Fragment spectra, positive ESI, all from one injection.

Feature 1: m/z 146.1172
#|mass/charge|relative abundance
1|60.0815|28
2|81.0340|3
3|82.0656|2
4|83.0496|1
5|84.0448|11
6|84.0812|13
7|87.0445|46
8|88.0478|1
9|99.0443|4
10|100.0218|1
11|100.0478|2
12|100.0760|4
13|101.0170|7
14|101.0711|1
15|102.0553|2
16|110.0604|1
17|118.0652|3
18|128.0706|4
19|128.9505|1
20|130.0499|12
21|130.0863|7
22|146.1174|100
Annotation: The ion is C7H16NO2+. RT 1.6 min. Energy setting: 30.
Peaks:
60.0815 C3H10N+
82.0656 C5H8N+
84.0448 C4H6NO+
84.0812 C5H10N+
87.0445 C4H7O2+
100.0760 C5H10NO+
130.0863 C6H12NO2+
146.1174 precursor

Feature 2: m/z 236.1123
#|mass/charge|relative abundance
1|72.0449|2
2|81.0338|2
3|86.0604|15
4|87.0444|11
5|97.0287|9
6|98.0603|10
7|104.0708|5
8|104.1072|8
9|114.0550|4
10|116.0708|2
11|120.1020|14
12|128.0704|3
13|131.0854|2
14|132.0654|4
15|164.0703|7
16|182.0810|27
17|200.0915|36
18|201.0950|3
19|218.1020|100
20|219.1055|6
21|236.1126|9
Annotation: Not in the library, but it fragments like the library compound (CC(CO)NC(C=O)C(O)C(O)C(O)CO) offset by -2.0157 = -H2. 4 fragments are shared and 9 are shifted. So [M+H]+ of C9H17NO6. The link is tentative. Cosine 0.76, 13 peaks. RT 1.6 min. Energy setting: 30.
Peaks:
72.0449 C3H6NO+
86.0604 C4H8NO+
97.0287 C5H5O2+
98.0603 C5H8NO+
114.0550 C5H8NO2+
116.0708 C5H10NO2+
128.0704 C6H10NO2+
164.0703 C9H10NO2+
182.0810 C9H12NO3+
200.0915 C9H14NO4+
218.1020 C9H16NO5+
236.1126 precursor

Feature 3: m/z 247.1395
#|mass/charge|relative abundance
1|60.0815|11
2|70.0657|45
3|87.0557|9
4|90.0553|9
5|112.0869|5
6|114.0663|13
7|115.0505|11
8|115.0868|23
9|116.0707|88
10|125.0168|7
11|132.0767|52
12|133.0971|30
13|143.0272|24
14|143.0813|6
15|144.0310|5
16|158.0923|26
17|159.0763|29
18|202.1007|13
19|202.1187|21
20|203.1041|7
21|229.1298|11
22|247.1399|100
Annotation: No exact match. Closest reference: Targinine, CNC(=N)NCCCC(N)C(=O)O ([M+H]+ 189.1346), shifted by +58.0055 (+C2H2O2). (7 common, 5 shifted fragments) Ion C9H19N4O4+, neutral C9H18N4O4. The link is tentative. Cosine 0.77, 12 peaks. RT 1.6 min. Energy setting: 30.
Peaks:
70.0657 C4H8N+
112.0869 C5H10N3+
115.0505 C4H7N2O2+
115.0868 C5H11N2O+
116.0707 C5H10NO2+
132.0767 C4H10N3O2+
133.0971 C5H13N2O2+
158.0923 C6H12N3O2+
202.1187 C8H16N3O3+
229.1298 C9H17N4O3+
247.1399 precursor

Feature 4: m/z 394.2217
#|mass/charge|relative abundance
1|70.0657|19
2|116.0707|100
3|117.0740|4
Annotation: Ion formula probably C21H32NO6+. RT 1.6 min. Energy setting: 30.
Peaks:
70.0657 C4H8N+
116.0707 C5H10NO2+

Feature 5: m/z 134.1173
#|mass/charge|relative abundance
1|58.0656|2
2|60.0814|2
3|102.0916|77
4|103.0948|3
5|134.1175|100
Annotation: The ion is C6H16NO2+. RT 1.6 min. Energy setting: 30.
Peaks:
102.0916 C5H12NO+
134.1175 precursor

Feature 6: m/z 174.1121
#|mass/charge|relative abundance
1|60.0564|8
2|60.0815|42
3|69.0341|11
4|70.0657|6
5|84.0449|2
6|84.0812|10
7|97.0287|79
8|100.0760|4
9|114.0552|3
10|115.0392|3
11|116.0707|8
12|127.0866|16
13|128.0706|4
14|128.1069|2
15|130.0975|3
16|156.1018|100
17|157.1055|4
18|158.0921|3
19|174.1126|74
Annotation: C8H16NO3+; most likely C8H15NO3 as [M+H]+. No structure assigned. RT 1.6 min. Energy setting: 30.
Peaks:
60.0815 C3H10N+
69.0341 C4H5O+
70.0657 C4H8N+
84.0812 C5H10N+
97.0287 C5H5O2+
116.0707 C5H10NO2+
156.1018 C8H14NO2+
174.1126 precursor

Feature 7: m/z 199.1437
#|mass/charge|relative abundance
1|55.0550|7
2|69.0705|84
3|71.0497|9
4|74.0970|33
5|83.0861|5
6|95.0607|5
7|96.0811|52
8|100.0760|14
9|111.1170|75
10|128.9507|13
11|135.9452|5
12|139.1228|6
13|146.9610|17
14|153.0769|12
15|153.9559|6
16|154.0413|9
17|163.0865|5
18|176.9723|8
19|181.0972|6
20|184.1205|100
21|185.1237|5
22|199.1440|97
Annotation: The ion is C10H19N2O2+. RT 1.6 min. Energy setting: 30.
Peaks:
55.0550 C4H7+
69.0705 C5H9+
71.0497 C4H7O+
74.0970 C4H12N+
83.0861 C6H11+
95.0607 C5H7N2+
96.0811 C6H10N+
100.0760 C5H10NO+
111.1170 C8H15+
139.1228 C8H15N2+
199.1440 precursor

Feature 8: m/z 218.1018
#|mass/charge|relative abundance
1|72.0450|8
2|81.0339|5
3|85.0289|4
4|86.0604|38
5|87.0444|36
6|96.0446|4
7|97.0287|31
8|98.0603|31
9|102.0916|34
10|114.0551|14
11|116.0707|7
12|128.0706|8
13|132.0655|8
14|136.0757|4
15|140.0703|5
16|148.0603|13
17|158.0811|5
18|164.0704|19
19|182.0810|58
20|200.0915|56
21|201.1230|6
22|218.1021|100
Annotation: The ion is C9H16NO5+. May be an in-source fragment of scan 2. RT 1.7 min. Energy setting: 30.
Peaks:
72.0450 C3H6NO+
81.0339 C5H5O+
85.0289 C4H5O2+
86.0604 C4H8NO+
87.0444 C4H7O2+
96.0446 C5H6NO+
97.0287 C5H5O2+
98.0603 C5H8NO+
102.0916 C5H12NO+
114.0551 C5H8NO2+
116.0707 C5H10NO2+
128.0706 C6H10NO2+
132.0655 C5H10NO3+
136.0757 C8H10NO+
140.0703 C7H10NO2+
148.0603 C5H10NO4+
158.0811 C7H12NO3+
164.0704 C9H10NO2+
182.0810 C9H12NO3+
200.0915 C9H14NO4+
218.1021 precursor

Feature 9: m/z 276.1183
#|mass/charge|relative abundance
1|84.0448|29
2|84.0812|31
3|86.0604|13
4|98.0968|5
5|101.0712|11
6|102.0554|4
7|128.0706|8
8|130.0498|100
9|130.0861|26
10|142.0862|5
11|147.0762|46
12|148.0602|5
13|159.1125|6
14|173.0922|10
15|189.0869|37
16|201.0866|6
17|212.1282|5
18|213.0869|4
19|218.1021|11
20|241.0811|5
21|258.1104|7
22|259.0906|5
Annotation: The ion is C10H18N3O6+. Likely class: Carboxylic acids and derivatives. RT 1.7 min. Energy setting: 30.
Peaks:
84.0448 C4H6NO+
84.0812 C5H10N+
86.0604 C4H8NO+
98.0968 C6H12N+
101.0712 C4H9N2O+
128.0706 C6H10NO2+
130.0498 C5H8NO3+
130.0861 C6H12NO2+
142.0862 C7H12NO2+
147.0762 C5H11N2O3+
148.0602 C5H10NO4+
159.1125 C7H15N2O2+
173.0922 C7H13N2O3+
189.0869 C7H13N2O4+
201.0866 C8H13N2O4+
218.1021 C9H16NO5+

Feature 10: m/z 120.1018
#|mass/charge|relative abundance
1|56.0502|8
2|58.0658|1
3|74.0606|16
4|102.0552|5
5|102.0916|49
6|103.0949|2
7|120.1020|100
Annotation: The ion is C5H14NO2+. RT 1.7 min. Energy setting: 30.
Peaks:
56.0502 C3H6N+
74.0606 C3H8NO+
102.0916 C5H12NO+
120.1020 precursor

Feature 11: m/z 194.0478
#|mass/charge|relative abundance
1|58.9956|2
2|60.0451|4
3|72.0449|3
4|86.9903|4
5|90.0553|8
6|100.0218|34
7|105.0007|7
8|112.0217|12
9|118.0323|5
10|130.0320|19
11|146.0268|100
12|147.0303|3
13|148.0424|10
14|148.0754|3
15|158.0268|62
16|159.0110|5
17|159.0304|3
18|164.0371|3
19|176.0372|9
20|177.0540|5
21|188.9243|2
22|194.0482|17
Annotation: C6H12NO4S+; most likely C6H11NO4S as [M+H]+. No structure assigned. Likely class: Carboxylic acids and derivatives. RT 1.7 min. Energy setting: 30.
Peaks:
86.9903 C3H3OS+
90.0553 C3H8NO2+
100.0218 C4H6NS+
105.0007 C3H5O2S+
112.0217 C5H6NS+
118.0323 C4H8NOS+
130.0320 C5H8NOS+
146.0268 C5H8NO2S+
148.0424 C5H10NO2S+
158.0268 C6H8NO2S+
159.0110 C6H7O3S+
176.0372 C6H10NO3S+
194.0482 precursor
Chance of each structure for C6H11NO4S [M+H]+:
2-(1,2-dihydroxyethyl)-1,3-thiazolidine-4-carboxylic acid, O=C(O)C1CSC(C(O)CO)N1, p=0.11
something else, p=0.89

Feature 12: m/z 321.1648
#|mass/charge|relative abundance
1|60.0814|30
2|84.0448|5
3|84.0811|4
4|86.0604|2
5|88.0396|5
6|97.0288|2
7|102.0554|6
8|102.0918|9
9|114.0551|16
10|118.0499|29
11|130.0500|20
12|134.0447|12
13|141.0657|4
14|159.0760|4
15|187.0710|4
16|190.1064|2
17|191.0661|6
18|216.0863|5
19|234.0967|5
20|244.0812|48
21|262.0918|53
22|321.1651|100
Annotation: The ion is C13H25N2O7+. RT 1.7 min. Energy setting: 30.
Peaks:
60.0814 C3H10N+
84.0448 C4H6NO+
84.0811 C5H10N+
86.0604 C4H8NO+
88.0396 C3H6NO2+
97.0288 C5H5O2+
102.0554 C4H8NO2+
102.0918 C5H12NO+
114.0551 C5H8NO2+
118.0499 C4H8NO3+
130.0500 C5H8NO3+
134.0447 C4H8NO4+
141.0657 C6H9N2O2+
159.0760 C6H11N2O3+
187.0710 C7H11N2O4+
191.0661 C6H11N2O5+
216.0863 C9H14NO5+
234.0967 C9H16NO6+
244.0812 C10H14NO6+
262.0918 C10H16NO7+
321.1651 precursor

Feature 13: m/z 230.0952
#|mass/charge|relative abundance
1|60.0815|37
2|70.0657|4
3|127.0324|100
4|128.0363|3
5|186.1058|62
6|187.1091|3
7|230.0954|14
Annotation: Putatively Ergothioneine (C9H16N3O2S, [M]+): C[N+](C)(C)C(Cc1c[nH]c(=S)[nH]1)C(=O)O. Belongs to Carboxylic acids and derivatives. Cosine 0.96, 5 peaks. RT 1.7 min. Energy setting: 30.
Peaks:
60.0815 C3H10N+ protonated trimethylamine
127.0324 C5H7N2S+
186.1058 C8H16N3S+
230.0954 precursor

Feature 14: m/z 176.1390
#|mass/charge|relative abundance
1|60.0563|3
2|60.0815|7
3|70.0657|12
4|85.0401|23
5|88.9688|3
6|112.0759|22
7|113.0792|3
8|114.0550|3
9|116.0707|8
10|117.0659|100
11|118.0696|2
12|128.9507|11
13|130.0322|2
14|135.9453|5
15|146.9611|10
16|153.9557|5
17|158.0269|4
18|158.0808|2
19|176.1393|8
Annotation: The ion is C7H18N3O2+. RT 1.7 min. Energy setting: 30.
Peaks:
60.0815 C3H10N+
70.0657 C4H8N+
85.0401 C3H5N2O+
112.0759 C6H10NO+
116.0707 C5H10NO2+
117.0659 C4H9N2O2+
176.1393 precursor

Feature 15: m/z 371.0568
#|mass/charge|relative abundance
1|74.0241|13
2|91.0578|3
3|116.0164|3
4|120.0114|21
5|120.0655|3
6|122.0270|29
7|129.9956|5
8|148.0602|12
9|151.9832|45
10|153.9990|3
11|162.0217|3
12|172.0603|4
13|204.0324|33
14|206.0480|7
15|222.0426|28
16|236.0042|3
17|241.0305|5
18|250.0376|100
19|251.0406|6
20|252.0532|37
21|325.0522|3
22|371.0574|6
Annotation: Level 3: related to the [M+H]+ ion of a known compound, CC(NC(CSSCC(N)C(=O)O)C(=O)O)C(=O)O, with +C2H2O2 (+58.0055 Da). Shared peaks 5, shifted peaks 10. Ion C11H19N2O8S2+, neutral C11H18N2O8S2. The scaffold is a hypothesis. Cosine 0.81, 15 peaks. RT 1.7 min. Energy setting: 30.
Peaks:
74.0241 C2H4NO2+
120.0114 C3H6NO2S+
122.0270 C3H8NO2S+
148.0602 C5H10NO4+
172.0603 C7H10NO4+
204.0324 C7H10NO4S+
206.0480 C7H12NO4S+
250.0376 C8H12NO6S+
252.0532 C8H14NO6S+
325.0522 C10H17N2O6S2+
371.0574 precursor

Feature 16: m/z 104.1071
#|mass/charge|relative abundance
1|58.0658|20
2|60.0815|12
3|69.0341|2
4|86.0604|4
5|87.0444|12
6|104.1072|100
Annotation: Choline, C[N+](C)(C)CCO; C5H14NO, [M]+. No standard was run. Likely class: Organonitrogen compounds. RT 1.7 min. Energy setting: 30.
Peaks:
58.0658 C3H8N+ dimethyliminium
60.0815 C3H10N+ protonated trimethylamine
104.1072 precursor
Chance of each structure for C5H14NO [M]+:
Choline, C[N+](C)(C)CCO, p=0.96
something else, p=0.04

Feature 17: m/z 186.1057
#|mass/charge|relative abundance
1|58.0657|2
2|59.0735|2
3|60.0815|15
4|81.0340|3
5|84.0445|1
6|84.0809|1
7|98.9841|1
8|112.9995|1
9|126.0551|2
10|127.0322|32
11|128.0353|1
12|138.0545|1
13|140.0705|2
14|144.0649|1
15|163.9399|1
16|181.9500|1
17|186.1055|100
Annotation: The ion is C8H16N3S+. Possibly formed in the source. RT 1.7 min. Energy setting: 30.
Peaks:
58.0657 C3H8N+
60.0815 C3H10N+
84.0809 C5H10N+
127.0322 C5H7N2S+
186.1055 precursor

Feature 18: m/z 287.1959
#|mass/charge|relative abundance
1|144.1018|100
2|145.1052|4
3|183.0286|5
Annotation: The ion is C14H27N2O4+. RT 1.7 min. Energy setting: 30.
Peaks:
144.1018 C7H14NO2+

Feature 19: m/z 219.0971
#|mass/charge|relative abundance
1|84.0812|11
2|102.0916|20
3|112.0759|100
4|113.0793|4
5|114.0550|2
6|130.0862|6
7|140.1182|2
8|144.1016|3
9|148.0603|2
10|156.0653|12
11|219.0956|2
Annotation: C8H15N2O5+; most likely C8H14N2O5 as [M+H]+. No structure assigned. Likely class: Carboxylic acids and derivatives. RT 1.7 min. Energy setting: 30.
Peaks:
84.0812 C5H10N+
102.0916 C5H12NO+
112.0759 C6H10NO+
130.0862 C6H12NO2+
156.0653 C7H10NO3+
219.0956 precursor

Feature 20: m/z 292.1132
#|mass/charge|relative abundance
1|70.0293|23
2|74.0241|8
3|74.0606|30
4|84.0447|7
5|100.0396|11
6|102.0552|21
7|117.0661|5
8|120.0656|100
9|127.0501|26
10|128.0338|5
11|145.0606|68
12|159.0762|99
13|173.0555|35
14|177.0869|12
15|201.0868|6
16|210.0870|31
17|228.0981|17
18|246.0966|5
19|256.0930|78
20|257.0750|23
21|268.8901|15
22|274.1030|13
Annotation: C10H18N3O7+; most likely C10H17N3O7 as [M+H]+. No structure assigned. RT 1.8 min. Energy setting: 30.
Peaks:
70.0293 C3H4NO+
74.0241 C2H4NO2+
74.0606 C3H8NO+
84.0447 C4H6NO+
100.0396 C4H6NO2+
102.0552 C4H8NO2+
117.0661 C4H9N2O2+
120.0656 C4H10NO3+
127.0501 C5H7N2O2+
128.0338 C5H6NO3+
145.0606 C5H9N2O3+
159.0762 C6H11N2O3+
173.0555 C6H9N2O4+
177.0869 C6H13N2O4+
201.0868 C8H13N2O4+
210.0870 C9H12N3O3+
228.0981 C9H14N3O4+
256.0930 C10H14N3O5+
274.1030 C10H16N3O6+
Chance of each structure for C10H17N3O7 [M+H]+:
Asp-Gly-Thr, CC(O)C(NC(=O)CNC(=O)C(N)CC(=O)O)C(=O)O, p=0.11
something else, p=0.89

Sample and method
Sample origin: Mus musculus
Instrument: Thermo Q Exactive Orbitrap
Study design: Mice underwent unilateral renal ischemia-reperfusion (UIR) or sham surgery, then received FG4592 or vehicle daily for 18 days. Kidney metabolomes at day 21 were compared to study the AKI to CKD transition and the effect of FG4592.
Material: kidney
Treatment: sham surgery
Method: positive mode
Strain: C57BL/6
Time: day 21 after surgery
Title: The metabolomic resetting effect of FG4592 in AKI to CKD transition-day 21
